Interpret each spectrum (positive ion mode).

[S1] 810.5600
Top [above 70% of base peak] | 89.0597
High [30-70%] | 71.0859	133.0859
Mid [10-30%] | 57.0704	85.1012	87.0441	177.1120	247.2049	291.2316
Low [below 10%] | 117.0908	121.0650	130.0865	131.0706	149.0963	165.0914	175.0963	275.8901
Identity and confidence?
C41H80NO14+; most likely C41H76O14 as [M+NH4]+. No structure assigned. Class: Phenol ethers. Confidence 0.93. Eluted at 6.8 min.
Chance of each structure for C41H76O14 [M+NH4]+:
CCCCCCCCCc1ccc(OCCOCCOCCOCCOCCOCCOCCOCCOCCOCCOCCOCCOCCO)cc1: 0.46
CCCCCCC(C)(C)c1ccc(OCCOCCOCCOCCOCCOCCOCCOCCOCCOCCOCCOCCOCCO)cc1: 0.07
CCC(C)CCC(CC)c1ccc(OCCOCCOCCOCCOCCOCCOCCOCCOCCOCCOCCOCCOCCO)cc1: 0.05
CCCCCC(C)(CC)c1ccc(OCCOCCOCCOCCOCCOCCOCCOCCOCCOCCOCCOCCOCCO)cc1: 0.04
none of these: 0.38
Annotated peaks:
57.0704: C4H9+
71.0859: C5H11+
85.1012: C6H13+
87.0441: C4H7O2+
89.0597: C4H9O2+
121.0650: C8H9O+
131.0706: C6H11O3+
133.0859: C6H13O3+
149.0963: C10H13O+
175.0963: C8H15O4+
177.1120: C8H17O4+
247.2049: C17H27O+
291.2316: C19H31O2+

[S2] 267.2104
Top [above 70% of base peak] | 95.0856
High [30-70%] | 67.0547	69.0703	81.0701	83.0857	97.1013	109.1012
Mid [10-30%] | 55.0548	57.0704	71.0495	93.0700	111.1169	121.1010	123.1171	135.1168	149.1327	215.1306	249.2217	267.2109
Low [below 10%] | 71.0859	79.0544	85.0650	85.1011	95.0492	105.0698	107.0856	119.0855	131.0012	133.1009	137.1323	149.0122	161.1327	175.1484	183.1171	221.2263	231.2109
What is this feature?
Ion formula C20H27+; adduct and structure open. Confidence 0.91. Eluted at 6.6 min.
Annotated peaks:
55.0548: C4H7+
57.0704: C4H9+
67.0547: C5H7+
69.0703: C5H9+ loss of C15H18
71.0859: C5H11+ loss of C15H16
79.0544: C6H7+ loss of C14H20
81.0701: C6H9+ loss of C14H18
83.0857: C6H11+ loss of C14H16
85.1011: C6H13+ loss of C14H14
93.0700: C7H9+ loss of C13H18
95.0856: C7H11+ loss of C13H16
97.1013: C7H13+ loss of C13H14
105.0698: C8H9+ loss of C12H18
107.0856: C8H11+ loss of C12H16
109.1012: C8H13+ loss of C12H14
111.1169: C8H15+ loss of C12H12
119.0855: C9H11+ loss of C11H16
121.1010: C9H13+ loss of C11H14
123.1171: C9H15+ loss of C11H12
133.1009: C10H13+ loss of C10H14
135.1168: C10H15+ loss of C10H12
137.1323: C10H17+ loss of C10H10
149.1327: C11H17+ loss of C9H10
161.1327: C12H17+ loss of C8H10
175.1484: C13H19+ loss of C7H8
183.1171: C14H15+ loss of C6H12
267.2109: C20H27+ (precursor)

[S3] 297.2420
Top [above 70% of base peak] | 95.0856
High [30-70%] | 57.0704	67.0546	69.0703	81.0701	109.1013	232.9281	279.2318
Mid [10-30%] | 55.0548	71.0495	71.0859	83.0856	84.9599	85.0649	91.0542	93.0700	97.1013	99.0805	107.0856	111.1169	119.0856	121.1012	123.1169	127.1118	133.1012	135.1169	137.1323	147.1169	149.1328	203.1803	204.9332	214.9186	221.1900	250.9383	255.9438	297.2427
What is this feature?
Ion formula C18H33O3+; adduct and structure open. Confidence 1.00. Eluted at 6.7 min.
Annotated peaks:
55.0548: C4H7+
57.0704: C4H9+
67.0546: C5H7+
69.0703: C5H9+
71.0495: C4H7O+
71.0859: C5H11+
81.0701: C6H9+
83.0856: C6H11+
85.0649: C5H9O+
91.0542: C7H7+
93.0700: C7H9+
95.0856: C7H11+
97.1013: C7H13+
99.0805: C6H11O+ loss of C12H22O2
107.0856: C8H11+ loss of C10H22O3
109.1013: C8H13+ loss of C10H20O3
111.1169: C8H15+ loss of C10H18O3
119.0856: C9H11+ loss of C9H22O3
121.1012: C9H13+ loss of C9H20O3
123.1169: C9H15+ loss of C9H18O3
127.1118: C8H15O+ loss of C10H18O2
133.1012: C10H13+ loss of C8H20O3
135.1169: C10H15+ loss of C8H18O3
137.1323: C10H17+ loss of C8H16O3
147.1169: C11H15+ loss of C7H18O3
149.1328: C11H17+ loss of C7H16O3
203.1803: C15H23+ loss of C3H10O3
221.1900: C15H25O+ loss of C3H8O2
279.2318: C18H31O2+ loss of H2O
297.2427: C18H33O3+ (precursor)

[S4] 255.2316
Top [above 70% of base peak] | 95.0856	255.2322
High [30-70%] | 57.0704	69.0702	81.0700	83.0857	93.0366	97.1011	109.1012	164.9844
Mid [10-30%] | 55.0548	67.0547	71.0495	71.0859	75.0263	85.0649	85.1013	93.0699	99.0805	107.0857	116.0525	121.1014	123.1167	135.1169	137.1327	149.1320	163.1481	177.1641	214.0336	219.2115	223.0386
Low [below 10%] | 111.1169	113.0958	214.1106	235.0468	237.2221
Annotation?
Ion formula C16H31O2+; adduct and structure open. Confidence 1.00. Eluted at 6.8 min.
Annotated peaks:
55.0548: C4H7+
57.0704: C4H9+ loss of C12H22O2
67.0547: C5H7+ loss of C11H24O2
69.0702: C5H9+ loss of C11H22O2
71.0495: C4H7O+ loss of C12H24O
71.0859: C5H11+ loss of C11H20O2
81.0700: C6H9+ loss of C10H22O2
83.0857: C6H11+ loss of C10H20O2
85.0649: C5H9O+ loss of C11H22O
85.1013: C6H13+ loss of C10H18O2
93.0699: C7H9+ loss of C9H22O2
95.0856: C7H11+ loss of C9H20O2
97.1011: C7H13+ loss of C9H18O2
99.0805: C6H11O+ loss of C10H20O
107.0857: C8H11+ loss of C8H20O2
109.1012: C8H13+ loss of C8H18O2
111.1169: C8H15+ loss of C8H16O2
113.0958: C7H13O+ loss of C9H18O
121.1014: C9H13+ loss of C7H18O2
123.1167: C9H15+ loss of C7H16O2
135.1169: C10H15+ loss of C6H16O2
137.1327: C10H17+ loss of C6H14O2
177.1641: C13H21+ loss of C3H10O2
219.2115: C16H27+ loss of 2 H2O
237.2221: C16H29O+ loss of H2O
255.2322: C16H31O2+ (precursor)

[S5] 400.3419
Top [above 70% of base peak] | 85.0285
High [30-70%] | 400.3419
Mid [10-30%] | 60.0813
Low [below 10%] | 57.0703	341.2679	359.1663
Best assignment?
Ion formula C23H46NO4+; adduct and structure open. Class: Fatty Acyls. Confidence 1.00. Eluted at 6.8 min.
Annotated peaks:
60.0813: C3H10N+
85.0285: C4H5O2+
341.2679: C20H37O4+ loss of C3H9N
400.3419: C23H46NO4+ (precursor)

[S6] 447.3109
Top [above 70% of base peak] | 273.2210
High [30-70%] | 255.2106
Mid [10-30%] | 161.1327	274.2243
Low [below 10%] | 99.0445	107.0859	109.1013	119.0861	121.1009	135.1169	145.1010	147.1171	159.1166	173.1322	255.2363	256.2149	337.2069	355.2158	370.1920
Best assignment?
Ion formula C27H43O5+; adduct and structure open. Confidence 1.00. Eluted at 6.8 min.
Annotated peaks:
147.1171: C11H15+
161.1327: C12H17+
173.1322: C13H17+
255.2106: C19H27+ loss of C8H16O5
273.2210: C19H29O+ loss of C8H14O4

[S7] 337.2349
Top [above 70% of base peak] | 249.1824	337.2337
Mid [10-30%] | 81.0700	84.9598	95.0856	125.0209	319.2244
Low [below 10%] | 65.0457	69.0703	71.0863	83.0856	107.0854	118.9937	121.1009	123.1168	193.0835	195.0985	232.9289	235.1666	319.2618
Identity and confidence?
C18H34NaO4+; most likely C18H34O4 as [M+Na]+. No structure assigned. Confidence 0.93. Eluted at 6.7 min.
Annotated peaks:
69.0703: C5H9+
71.0863: C5H11+
81.0700: C6H9+
83.0856: C6H11+
95.0856: C7H11+
107.0854: C8H11+
121.1009: C9H13+
123.1168: C9H15+
125.0209: C4H6NaO3+
193.0835: C9H14NaO3+ loss of C9H20O
195.0985: C9H16NaO3+ loss of C9H18O
235.1666: C13H24NaO2+ loss of C5H10O2
249.1824: C14H26NaO2+ loss of C4H8O2
319.2244: C18H32NaO3+ loss of H2O
337.2337: C18H34NaO4+ (precursor)

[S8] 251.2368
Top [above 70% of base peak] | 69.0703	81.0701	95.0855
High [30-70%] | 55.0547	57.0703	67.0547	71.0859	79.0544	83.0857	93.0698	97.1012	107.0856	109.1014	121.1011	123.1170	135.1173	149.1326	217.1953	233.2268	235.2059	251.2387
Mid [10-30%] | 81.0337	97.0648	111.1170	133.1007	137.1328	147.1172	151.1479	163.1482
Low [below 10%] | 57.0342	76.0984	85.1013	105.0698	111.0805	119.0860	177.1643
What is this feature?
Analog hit: FA 18:1 | [M+H-H2O]+ | delta -14.0157 | -CH2. That gives C17H31O+. The formula is firmer than the structure. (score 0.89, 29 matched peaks). Eluted at 6.6 min.
Annotated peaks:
55.0547: C4H7+ loss of C13H24O
57.0342: C3H5O+ loss of C14H26
57.0703: C4H9+ loss of C13H22O
67.0547: C5H7+ loss of C12H24O
69.0703: C5H9+ loss of C12H22O
71.0859: C5H11+ loss of C12H20O
79.0544: C6H7+ loss of C11H24O
81.0701: C6H9+ loss of C11H22O
83.0857: C6H11+ loss of C11H20O
85.1013: C6H13+ loss of C11H18O
93.0698: C7H9+ loss of C10H22O
95.0855: C7H11+ loss of C10H20O
97.0648: C6H9O+ loss of C11H22
97.1012: C7H13+ loss of C10H18O
107.0856: C8H11+ loss of C9H20O
109.1014: C8H13+ loss of C9H18O
111.0805: C7H11O+ loss of C10H20
111.1170: C8H15+ loss of C9H16O
121.1011: C9H13+ loss of C8H18O
123.1170: C9H15+ loss of C8H16O
135.1173: C10H15+ loss of C7H16O
137.1328: C10H17+ loss of C7H14O
149.1326: C11H17+ loss of C6H14O
151.1479: C11H19+ loss of C6H12O
163.1482: C12H19+ loss of C5H12O
177.1643: C13H21+ loss of C4H10O
233.2268: C17H29+ loss of H2O
251.2387: C17H31O+ (precursor)

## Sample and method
Organism or sample type: Mus musculus
MS platform: Q Exactive
Method: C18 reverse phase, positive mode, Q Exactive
Extract: methanol-water (4:1)
Strain: C57BL/6N
Treatment: sleep deprivation
Material: serum
Dataset: ONR Primary - plasma
